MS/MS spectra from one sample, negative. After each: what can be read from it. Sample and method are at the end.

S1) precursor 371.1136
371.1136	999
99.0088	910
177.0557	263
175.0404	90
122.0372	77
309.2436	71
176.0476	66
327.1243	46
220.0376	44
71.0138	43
C20H19O7-; most likely C20H20O7 as [M-H]-. No structure assigned. Likely class: Furanoid lignans. Confidence 1.00. Collision energy 27.5.
Candidates for C20H20O7 [M-H]-, with the chance of each: COc1cc(CC2(O)C(=O)OCC2Cc2ccc3c(c2)OCO3)ccc1O (0.15); COc1cc(CC2(O)COC(=O)C2Cc2ccc3c(c2)OCO3)ccc1O (0.10); something else (0.75)
Peaks: 71.0138 C3H3O2-; 99.0088 C4H3O3-; 175.0404 C10H7O3- loss of C10H12O4; 177.0557 C10H9O3- loss of C10H10O4; 327.1243 C19H19O5- loss of CO2; 371.1136 C20H19O7- (precursor)

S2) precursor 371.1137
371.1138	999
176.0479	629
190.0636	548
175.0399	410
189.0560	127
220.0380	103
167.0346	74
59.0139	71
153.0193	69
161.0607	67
C20H19O7-; most likely C20H20O7 as [M-H]-. No structure assigned. Confidence 0.99. Collision energy 27.5.
Peaks: 59.0139 C2H3O2-; 153.0193 C7H5O4-; 161.0607 C10H9O2-; 167.0346 C8H7O4-; 175.0399 C10H7O3- loss of C10H12O4; 176.0479 C10H8O3-•; 189.0560 C11H9O3- loss of C9H10O4; 190.0636 C11H10O3-•; 220.0380 C11H8O5-•; 371.1138 C20H19O7- (precursor)

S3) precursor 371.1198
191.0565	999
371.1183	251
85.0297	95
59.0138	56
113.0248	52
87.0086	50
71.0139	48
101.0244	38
C13H23O12-; most likely C13H24O12 as [M-H]-. No structure assigned. Confidence 0.92. Collision energy 27.5.
Peaks: 59.0138 C2H3O2-; 71.0139 C3H3O2-; 85.0297 C4H5O2-; 87.0086 C3H3O3-; 113.0248 C5H5O3-; 191.0565 C7H11O6- loss of C6H12O6; 371.1183 C13H23O12- (precursor)

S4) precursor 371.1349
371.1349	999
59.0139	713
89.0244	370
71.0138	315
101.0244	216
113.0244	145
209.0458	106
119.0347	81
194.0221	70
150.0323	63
C17H23O9-; most likely C17H24O9 as [M-H]-. No structure assigned. Confidence 0.98. Collision energy 27.5.
Peaks: 59.0139 C2H3O2-; 71.0138 C3H3O2-; 89.0244 C3H5O3-; 101.0244 C4H5O3-; 113.0244 C5H5O3-; 119.0347 C4H7O4-; 209.0458 C10H9O5- loss of C7H14O4; 371.1349 C17H23O9- (precursor)

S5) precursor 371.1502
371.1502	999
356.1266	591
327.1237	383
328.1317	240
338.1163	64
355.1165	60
C21H23O6-; most likely C21H24O6 as [M-H]-. No structure assigned. Confidence 0.99. Collision energy 27.5.
Candidates for C21H24O6 [M-H]-, with the chance of each: COC1=C2C(C)(C)CCCC2(C)c2c(c(O)c3c(CO)coc3c2O)C1=O (0.31); COC1=C2C(C)(C)CCCC2(C)c2c(c(O)c3cc(CO)oc3c2O)C1=O (0.10); C=C(C)c1c(O)c2c(c(O)c1OC)C1(C)CCC(=O)C(C)(C)C1=C(O)C2=O (0.07); Hydroxymyricanone, COc1c2cc(c(O)c1OC)CCCCC(=O)C(O)Cc1ccc(O)c-2c1 (0.05); COC1=C2C(C)(C)C(=O)CCC2(C)c2c(O)c3c(c(O)c2C1=O)CC(C)O3 (0.05); something else (0.42)
Peaks: 327.1237 C19H19O5- loss of C2H4O; 328.1317 C19H20O5-•; 338.1163 C20H18O5-•; 356.1266 C20H20O6-•; 371.1502 C21H23O6- (precursor)

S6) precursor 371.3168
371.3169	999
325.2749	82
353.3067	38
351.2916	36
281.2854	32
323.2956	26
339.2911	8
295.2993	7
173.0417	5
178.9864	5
C22H43O4-; most likely C22H44O4 as [M-H]-. No structure assigned. Likely class: Hydroxy acids and derivatives. Confidence 1.00. Collision energy 27.5.
Candidates for C22H44O4 [M-H]-, with the chance of each: O=C(O)CCCCCCCCCCCCCCCCCCC(O)CCO (in silico) (0.21); CC(O)C(O)CCCCCCCCCCCCCCCCCCC(=O)O (in silico) (0.03); something else (0.76)
Peaks: 281.2854 C19H37O- loss of C3H6O3; 323.2956 C21H39O2- loss of CH4O2; 325.2749 C20H37O3- loss of C2H6O; 339.2911 C21H39O3- loss of CH4O; 353.3067 C22H41O3- loss of H2O; 371.3169 C22H43O4- (precursor)

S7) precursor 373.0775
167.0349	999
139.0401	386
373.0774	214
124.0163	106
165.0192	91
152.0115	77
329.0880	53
C15H17O11-; most likely C15H18O11 as [M-H]-. No structure assigned. Likely class: Organooxygen compounds. Confidence 0.99. Collision energy 27.5.
Candidates for C15H18O11 [M-H]-, with the chance of each: COc1cc(O)c(C(=O)C(=O)O)c(OC2OC(CO)C(O)C(O)C2O)c1 (in silico) (0.11); something else (0.89)
Peaks: 124.0163 C6H4O3-•; 139.0401 C7H7O3-; 165.0192 C8H5O4-; 167.0349 C8H7O4-; 329.0880 C14H17O9- loss of CO2; 373.0774 C15H17O11- (precursor)

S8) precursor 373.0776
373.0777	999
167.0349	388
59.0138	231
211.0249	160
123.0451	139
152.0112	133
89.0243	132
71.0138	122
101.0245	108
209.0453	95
C15H17O11-; most likely C15H18O11 as [M-H]-. No structure assigned. Confidence 0.98. Collision energy 27.5.
Peaks: 59.0138 C2H3O2-; 71.0138 C3H3O2-; 89.0243 C3H5O3-; 101.0245 C4H5O3-; 123.0451 C7H7O2-; 152.0112 C7H4O4-•; 167.0349 C8H7O4-; 209.0453 C10H9O5- loss of C5H8O6; 211.0249 C9H7O6- loss of C6H10O5; 373.0777 C15H17O11- (precursor)

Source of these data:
Source given for the study: Taxus wallichiana var. chinensis
Mass spectrometer: Q Exactive
Title: Reference metabolome of Taxus wallichiana var. chinensis, several tissues, redundant spectra removed
